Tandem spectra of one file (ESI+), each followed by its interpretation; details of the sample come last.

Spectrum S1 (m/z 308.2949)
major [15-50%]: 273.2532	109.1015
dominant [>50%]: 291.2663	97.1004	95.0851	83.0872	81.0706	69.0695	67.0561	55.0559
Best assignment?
Ion formula C20H38NO+; adduct and structure open. Estimated probability 0.99. RT 8.2 min.
Peak formulas, by exact mass: 109.1015 C8H13+; 97.1004 C7H13+; 95.0851 C7H11+; 83.0872 C6H11+; 81.0706 C6H9+; 69.0695 C5H9+; 55.0559 C4H7+

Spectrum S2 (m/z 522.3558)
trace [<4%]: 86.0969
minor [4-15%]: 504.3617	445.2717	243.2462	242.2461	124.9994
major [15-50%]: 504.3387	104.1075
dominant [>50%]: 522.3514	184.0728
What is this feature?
Fragments are those of a lysophosphatidylcholine. Mass fits LPC 18:1, C26H52NO7P, as [M+H]+. The chain is known only by its carbons and double bonds. RT 8.3 min.
Peak formulas, by exact mass: 522.3514 C26H53NO7P+ (precursor); 445.2717 C23H42O6P+ (C3H11NO lost); 184.0728 C5H15NO4P+; 124.9994 C2H6O4P+; 104.1075 C5H14NO+; 86.0969 C5H12N+

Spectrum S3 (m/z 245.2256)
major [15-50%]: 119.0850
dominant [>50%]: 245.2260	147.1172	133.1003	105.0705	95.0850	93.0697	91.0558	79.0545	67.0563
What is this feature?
Ion formula C18H29+; adduct and structure open. Estimated probability 1.00. RT 8.3 min.
Peak formulas, by exact mass: 245.2260 C18H29+ (precursor); 147.1172 C11H15+ (C7H14 lost); 133.1003 C10H13+; 119.0850 C9H11+; 105.0705 C8H9+; 95.0850 C7H11+; 93.0697 C7H9+; 91.0558 C7H7+; 79.0545 C6H7+

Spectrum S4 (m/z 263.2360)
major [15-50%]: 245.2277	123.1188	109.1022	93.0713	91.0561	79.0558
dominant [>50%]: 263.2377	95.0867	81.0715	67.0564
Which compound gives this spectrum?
Ion formula C18H31O+; adduct and structure open. Estimated probability 1.00. RT 8.3 min.
Peak formulas, by exact mass: 263.2377 C18H31O+ (precursor); 245.2277 C18H29+ (H2O lost); 123.1188 C9H15+; 109.1022 C8H13+; 95.0867 C7H11+; 93.0713 C7H9+; 81.0715 C6H9+; 79.0558 C6H7+

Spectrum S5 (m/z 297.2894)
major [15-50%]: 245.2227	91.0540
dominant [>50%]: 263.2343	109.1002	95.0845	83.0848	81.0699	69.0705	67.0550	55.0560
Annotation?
Ion formula C18H37N2O+; adduct and structure open. This ion alone may not settle the call. Estimated probability 0.97. RT 8.4 min.
Peak formulas, by exact mass: 109.1002 C8H13+; 95.0845 C7H11+; 91.0540 C7H7+; 83.0848 C6H11+; 81.0699 C6H9+; 69.0705 C5H9+; 67.0550 C5H7+

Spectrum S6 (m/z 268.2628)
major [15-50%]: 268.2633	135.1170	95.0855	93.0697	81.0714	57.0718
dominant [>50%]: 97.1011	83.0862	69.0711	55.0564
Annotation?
Ion formula C17H34NO+; adduct and structure open. Likely class: Fatty Acyls. Estimated probability 1.00. RT 8.5 min.
Peak formulas, by exact mass: 268.2633 C17H34NO+ (precursor); 135.1170 C10H15+; 97.1011 C7H13+; 95.0855 C7H11+; 93.0697 C7H9+; 83.0862 C6H11+; 81.0714 C6H9+; 69.0711 C5H9+

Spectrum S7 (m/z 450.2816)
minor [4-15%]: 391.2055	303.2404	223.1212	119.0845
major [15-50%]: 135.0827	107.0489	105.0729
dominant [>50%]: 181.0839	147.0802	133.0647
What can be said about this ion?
Likely formula C25H36O6 ([M+NH4]+, ion C25H40NO6+). Likely class: Benzene and substituted derivatives. Estimated probability 0.98. RT 8.5 min.
Peak formulas, by exact mass: 147.0802 C10H11O+; 133.0647 C9H9O+; 119.0845 C9H11+; 107.0489 C7H7O+

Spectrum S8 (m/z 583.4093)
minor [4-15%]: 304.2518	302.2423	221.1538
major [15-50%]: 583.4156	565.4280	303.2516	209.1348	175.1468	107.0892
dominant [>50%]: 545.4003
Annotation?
No confident match or formula. RT 8.6 min.

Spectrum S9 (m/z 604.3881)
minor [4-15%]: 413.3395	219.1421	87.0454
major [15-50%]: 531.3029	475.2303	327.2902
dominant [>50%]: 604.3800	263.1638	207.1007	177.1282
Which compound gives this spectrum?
Cc1cc(CCC(=O)OCCOCCOCCOC(=O)CCc2cc(C)c(O)c(C(C)(C)C)c2)cc(C(C)(C)C)c1O or a close isomer (C34H50O8, [M+NH4]+). Likely class: Benzene and substituted derivatives. Estimated probability 0.93. RT 8.6 min.
Candidates for C34H50O8 [M+NH4]+, with the chance of each: 0.39 Cc1cc(CCC(=O)OCCOCCOCCOC(=O)CCc2cc(C)c(O)c(C(C)(C)C)c2)cc(C(C)(C)C)c1O; 0.05 Cc1cc(O)c(C(C)(C)C)cc1CCC(=O)OCCOCCOCCOC(=O)CCc1cc(C(C)(C)C)c(O)cc1C; 0.56 not listed
Peak formulas, by exact mass: 604.3800 C34H54NO8+ (precursor); 475.2303 C26H35O8+; 413.3395 C28H45O2+; 327.2902 C20H39O3+; 263.1638 C16H23O3+; 207.1007 C12H15O3+; 177.1282 C12H17O+; 87.0454 C4H7O2+

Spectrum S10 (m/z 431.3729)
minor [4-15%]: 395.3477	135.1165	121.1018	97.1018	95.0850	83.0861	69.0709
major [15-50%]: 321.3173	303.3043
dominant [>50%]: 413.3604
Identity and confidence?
Ion formula C25H51O5+; adduct and structure open. Estimated probability 1.00. RT 8.7 min.
Peak formulas, by exact mass: 413.3604 C25H49O4+ (H2O lost); 321.3173 C22H41O+; 303.3043 C22H39+; 135.1165 C10H15+; 121.1018 C9H13+; 97.1018 C7H13+; 95.0850 C7H11+; 83.0861 C6H11+; 69.0709 C5H9+

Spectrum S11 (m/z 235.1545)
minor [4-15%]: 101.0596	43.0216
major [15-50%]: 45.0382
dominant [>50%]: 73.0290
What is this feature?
Likely formula C11H22O5 ([M+H]+, ion C11H23O5+). Estimated probability 0.96. RT 8.7 min.
Candidates for C11H22O5 [M+H]+, with the chance of each: 0.20 2-[2-(2-butoxyethoxy)ethoxy]ethyl formate, CCCCOCCOCCOCCOC=O; 0.80 not listed
Peak formulas, by exact mass: 101.0596 C5H9O2+; 73.0290 C3H5O2+

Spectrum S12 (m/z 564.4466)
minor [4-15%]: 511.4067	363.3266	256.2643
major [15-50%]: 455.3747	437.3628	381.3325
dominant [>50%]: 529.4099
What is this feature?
Likely formula C30H58O8 ([M+NH4]+, ion C30H62NO8+). Likely class: Glycerolipids. Estimated probability 1.00. RT 8.7 min.
Candidates for C30H58O8 [M+NH4]+, with the chance of each: 0.49 bis(2,3-dihydroxypropyl) tetracosanedioate, O=C(CCCCCCCCCCCCCCCCCCCCCCC(=O)OCC(O)CO)OCC(O)CO; 0.03 O=C(CCCCCCCCCCCCCCCCCCCCCCC(=O)OC(CO)CO)OC(CO)CO (in silico); 0.48 not listed
Peak formulas, by exact mass: 529.4099 C30H57O7+ (H2O + NH3 lost); 455.3747 C27H51O5+; 437.3628 C27H49O4+; 256.2643 C16H34NO+

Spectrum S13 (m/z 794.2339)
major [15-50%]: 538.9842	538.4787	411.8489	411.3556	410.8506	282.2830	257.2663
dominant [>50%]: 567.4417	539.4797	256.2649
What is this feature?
No confident match or formula. RT 8.7 min.

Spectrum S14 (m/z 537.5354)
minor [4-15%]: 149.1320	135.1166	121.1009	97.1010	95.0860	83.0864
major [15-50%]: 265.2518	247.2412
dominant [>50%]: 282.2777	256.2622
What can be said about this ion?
Ion formula C34H69N2O2+; adduct and structure open. Likely class: Fatty Acyls. Estimated probability 0.96. RT 8.7 min.
Peak formulas, by exact mass: 282.2777 C18H36NO+; 265.2518 C18H33O+; 256.2622 C16H34NO+; 149.1320 C11H17+; 135.1166 C10H15+; 121.1009 C9H13+; 97.1010 C7H13+; 95.0860 C7H11+; 83.0864 C6H11+

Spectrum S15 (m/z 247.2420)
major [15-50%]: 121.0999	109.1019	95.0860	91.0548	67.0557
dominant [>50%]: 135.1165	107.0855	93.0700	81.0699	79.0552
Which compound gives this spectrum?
Ion formula C18H31+; adduct and structure open. Estimated probability 0.99. RT 8.8 min.
Peak formulas, by exact mass: 135.1165 C10H15+; 109.1019 C8H13+; 107.0855 C8H11+; 95.0860 C7H11+; 93.0700 C7H9+; 91.0548 C7H7+; 81.0699 C6H9+; 79.0552 C6H7+; 67.0557 C5H7+

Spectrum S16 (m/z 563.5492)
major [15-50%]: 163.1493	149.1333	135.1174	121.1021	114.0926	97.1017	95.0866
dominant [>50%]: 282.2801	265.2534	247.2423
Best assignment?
Ion formula C36H71N2O2+; adduct and structure open. Likely class: Fatty Acyls. Estimated probability 1.00. RT 8.8 min.
Peak formulas, by exact mass: 282.2801 C18H36NO+; 265.2534 C18H33O+; 247.2423 C18H31+; 163.1493 C12H19+; 149.1333 C11H17+; 135.1174 C10H15+; 121.1021 C9H13+; 114.0926 C6H12NO+; 97.1017 C7H13+; 95.0866 C7H11+

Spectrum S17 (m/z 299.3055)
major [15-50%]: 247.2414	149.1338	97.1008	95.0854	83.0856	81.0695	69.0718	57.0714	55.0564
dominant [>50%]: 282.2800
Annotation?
Likely formula C18H38N2O ([M+H]+, ion C18H39N2O+). Likely class: Fatty Acyls. Estimated probability 0.92. RT 8.9 min.
Peak formulas, by exact mass: 282.2800 C18H36NO+ (NH3 lost); 149.1338 C11H17+; 97.1008 C7H13+; 95.0854 C7H11+; 83.0856 C6H11+; 81.0695 C6H9+; 57.0714 C4H9+

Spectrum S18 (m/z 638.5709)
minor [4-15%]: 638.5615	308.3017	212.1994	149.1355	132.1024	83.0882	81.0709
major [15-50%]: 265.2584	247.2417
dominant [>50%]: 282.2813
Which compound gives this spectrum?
Ion formula C39H76NO5+; adduct and structure open. Likely class: Glycerolipids. Estimated probability 0.99. RT 9.0 min.
Peak formulas, by exact mass: 282.2813 C18H36NO+; 247.2417 C18H31+; 132.1024 C6H14NO2+; 81.0709 C6H9+

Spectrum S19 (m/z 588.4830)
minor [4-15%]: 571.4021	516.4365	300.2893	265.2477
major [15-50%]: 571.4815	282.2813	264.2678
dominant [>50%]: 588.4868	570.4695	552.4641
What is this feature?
Likely formula C33H65NO7 ([M+H]+, ion C33H66NO7+). Estimated probability 0.94. RT 9.0 min.
Peak formulas, by exact mass: 588.4868 C33H66NO7+ (precursor); 570.4695 C33H64NO6+ (H2O lost); 552.4641 C33H62NO5+ (2 H2O lost); 300.2893 C18H38NO2+; 282.2813 C18H36NO+; 264.2678 C18H34N+

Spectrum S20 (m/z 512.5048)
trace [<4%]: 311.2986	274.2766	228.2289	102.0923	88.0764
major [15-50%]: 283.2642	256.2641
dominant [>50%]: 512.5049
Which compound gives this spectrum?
Ion formula C32H66NO3+; adduct and structure open. Estimated probability 0.99. RT 9.0 min.
Peak formulas, by exact mass: 512.5049 C32H66NO3+ (precursor); 283.2642 C18H35O2+; 274.2766 C16H36NO2+; 256.2641 C16H34NO+; 102.0923 C5H12NO+; 88.0764 C4H10NO+

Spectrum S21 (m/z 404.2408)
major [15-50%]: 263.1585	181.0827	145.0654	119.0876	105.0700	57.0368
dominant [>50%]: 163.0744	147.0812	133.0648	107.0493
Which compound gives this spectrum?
Ion formula C23H34NO5+; adduct and structure open. Estimated probability 0.98. RT 9.1 min.
Peak formulas, by exact mass: 163.0744 C10H11O2+; 147.0812 C10H11O+; 145.0654 C10H9O+; 133.0648 C9H9O+; 107.0493 C7H7O+; 105.0700 C8H9+

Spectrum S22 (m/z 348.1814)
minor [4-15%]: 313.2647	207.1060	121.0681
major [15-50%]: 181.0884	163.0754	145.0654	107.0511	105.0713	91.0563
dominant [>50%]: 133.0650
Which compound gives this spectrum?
Ion formula C19H26NO5+; adduct and structure open. Estimated probability 1.00. RT 9.1 min.
Peak formulas, by exact mass: 163.0754 C10H11O2+; 145.0654 C10H9O+; 133.0650 C9H9O+; 105.0713 C8H9+

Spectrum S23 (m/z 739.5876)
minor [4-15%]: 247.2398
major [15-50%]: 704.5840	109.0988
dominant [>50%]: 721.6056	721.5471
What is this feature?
Not annotated. RT 9.1 min.

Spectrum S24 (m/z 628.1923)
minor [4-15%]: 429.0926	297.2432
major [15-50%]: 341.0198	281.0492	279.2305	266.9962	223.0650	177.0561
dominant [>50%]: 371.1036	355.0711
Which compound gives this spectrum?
No annotation. RT 9.2 min.

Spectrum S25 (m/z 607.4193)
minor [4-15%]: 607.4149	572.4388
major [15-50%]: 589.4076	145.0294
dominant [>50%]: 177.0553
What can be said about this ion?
Likely formula C35H58O8 ([M+H]+, ion C35H59O8+). Likely class: Cinnamic acids and derivatives. Estimated probability 1.00. RT 9.2 min.
Candidates for C35H58O8 [M+H]+, with the chance of each: 0.13 COc1cc(C=CC(=O)OCC(O)COC(=O)CCCCCCCCCCCCCCCCCCCCCO)ccc1O (in silico); 0.09 COc1cc(C=CC(=O)OCCCCCCCCCCCCCCCCCCCCCC(=O)OCC(O)CO)ccc1O (in silico); 0.78 not listed
Peak formulas, by exact mass: 589.4076 C35H57O7+ (H2O lost); 177.0553 C10H9O3+; 145.0294 C9H5O2+

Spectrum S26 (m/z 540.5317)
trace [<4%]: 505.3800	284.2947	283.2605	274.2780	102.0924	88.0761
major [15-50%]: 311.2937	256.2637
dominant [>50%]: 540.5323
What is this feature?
Ion formula C34H70NO3+; adduct and structure open. Estimated probability 0.99. RT 9.2 min.
Peak formulas, by exact mass: 540.5323 C34H70NO3+ (precursor); 311.2937 C20H39O2+; 284.2947 C18H38NO+; 256.2637 C16H34NO+; 102.0924 C5H12NO+; 88.0761 C4H10NO+

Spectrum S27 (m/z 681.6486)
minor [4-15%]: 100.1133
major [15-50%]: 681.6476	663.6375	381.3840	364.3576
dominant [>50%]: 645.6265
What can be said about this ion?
Ion formula C42H85N2O4+; adduct and structure open. Likely class: Fatty Acyls. Estimated probability 0.98. RT 9.2 min.
Peak formulas, by exact mass: 681.6476 C42H85N2O4+ (precursor); 663.6375 C42H83N2O3+ (H2O lost); 645.6265 C42H81N2O2+ (2 H2O lost); 381.3840 C24H49N2O+; 364.3576 C24H46NO+; 100.1133 C6H14N+

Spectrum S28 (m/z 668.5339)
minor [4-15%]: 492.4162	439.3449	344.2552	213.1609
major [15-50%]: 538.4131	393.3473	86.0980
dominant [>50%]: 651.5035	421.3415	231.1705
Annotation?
Likely formula C36H66N4O6 ([M+NH4]+, ion C36H70N5O6+). Estimated probability 0.96. RT 9.3 min.
Peak formulas, by exact mass: 651.5035 C36H67N4O6+ (NH3 lost); 538.4131 C31H56NO6+; 439.3449 C26H47O5+; 344.2552 C17H34N3O4+; 231.1705 C11H23N2O3+; 213.1609 C11H21N2O2+; 86.0980 C5H12N+

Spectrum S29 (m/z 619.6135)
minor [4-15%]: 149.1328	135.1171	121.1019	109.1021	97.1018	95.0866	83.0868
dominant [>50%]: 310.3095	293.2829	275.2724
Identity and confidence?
Ion formula C40H79N2O2+; adduct and structure open. Estimated probability 0.93. RT 9.4 min.
Peak formulas, by exact mass: 310.3095 C20H40NO+; 293.2829 C20H37O+; 149.1328 C11H17+; 135.1171 C10H15+; 121.1019 C9H13+; 109.1021 C8H13+; 97.1018 C7H13+; 95.0866 C7H11+; 83.0868 C6H11+

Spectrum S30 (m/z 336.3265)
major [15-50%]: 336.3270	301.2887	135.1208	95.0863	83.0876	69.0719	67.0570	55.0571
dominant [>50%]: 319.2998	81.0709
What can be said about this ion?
Ion formula C22H42NO+; adduct and structure open. Estimated probability 0.99. RT 9.4 min.
Peak formulas, by exact mass: 336.3270 C22H42NO+ (precursor); 319.2998 C22H39O+ (NH3 lost); 301.2887 C22H37+ (H2O + NH3 lost); 95.0863 C7H11+; 81.0709 C6H9+

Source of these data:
Source given for the study: unidentified soil organisms
Instrument: TripleTOF 5600
Study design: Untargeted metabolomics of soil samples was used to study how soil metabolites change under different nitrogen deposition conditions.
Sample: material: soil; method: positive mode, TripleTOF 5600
Project: Nitrogen deposition soil samples
Keywords: untargeted soil metabolomics
